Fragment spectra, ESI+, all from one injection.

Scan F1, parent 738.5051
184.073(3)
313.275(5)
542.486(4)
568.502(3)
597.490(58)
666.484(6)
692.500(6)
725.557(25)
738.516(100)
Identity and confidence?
Composition C41H73NO8P+; not identified further. Class: Glycerophospholipids. Retention 6.0 min.
Assigned peaks: m/z 184.073 C5H15NO4P+; m/z 313.275 C19H37O3+; m/z 597.490 C39H65O4+ (loss of C2H8NO4P); m/z 692.500 C40H71NO6P+ (loss of CH2O2); m/z 738.516 C41H73NO8P+ precursor

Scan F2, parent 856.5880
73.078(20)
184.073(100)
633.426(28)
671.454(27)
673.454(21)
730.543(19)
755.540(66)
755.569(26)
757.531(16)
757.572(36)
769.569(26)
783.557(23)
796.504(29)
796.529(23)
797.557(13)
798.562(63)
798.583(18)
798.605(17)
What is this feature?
Fragments are those of a phosphatidylcholine. Mass fits PC 42:9, C50H82NO8P, as [M+H]+. Only the total of carbons and double bonds is known. Retention 5.5 min.
Assigned peaks: m/z 184.073 C9H12O4+•; m/z 755.540 C46H76O6P+ (loss of C4H7NO2); m/z 757.531 C49H74O4P+ (loss of CH9NO4); m/z 769.569 C50H75NO5+•; m/z 783.557 C47H78NO6P+•; m/z 796.504 C47H73O8P+•; m/z 796.529 C47H75NO7P+ (loss of C3H8O); m/z 798.562 C48H79O7P+•; m/z 798.583 C48H81NO6P+ (loss of C2H2O2)

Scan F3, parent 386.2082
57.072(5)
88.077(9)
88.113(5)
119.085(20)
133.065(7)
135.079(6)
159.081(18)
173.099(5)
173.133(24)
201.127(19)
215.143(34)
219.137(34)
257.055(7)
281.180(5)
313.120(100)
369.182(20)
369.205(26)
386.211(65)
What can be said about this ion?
Formula only (level 4): C21H27N3O4, [M+H]+. Retention 1.1 min.
Assigned peaks: m/z 88.113 C5H14N+; m/z 119.085 C9H11+; m/z 133.065 C9H9O+; m/z 159.081 C11H11O+; m/z 173.133 C13H17+; m/z 219.137 C12H17N3O+•; m/z 257.055 C13H9N2O4+ (loss of C8H19N); m/z 313.120 C17H17N2O4+ (loss of C4H11N); m/z 369.182 C21H25N2O4+ (loss of NH3); m/z 369.205 C21H27N3O3+•; m/z 386.211 C21H28N3O4+ precursor

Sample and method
Run type: pooled QC
Method: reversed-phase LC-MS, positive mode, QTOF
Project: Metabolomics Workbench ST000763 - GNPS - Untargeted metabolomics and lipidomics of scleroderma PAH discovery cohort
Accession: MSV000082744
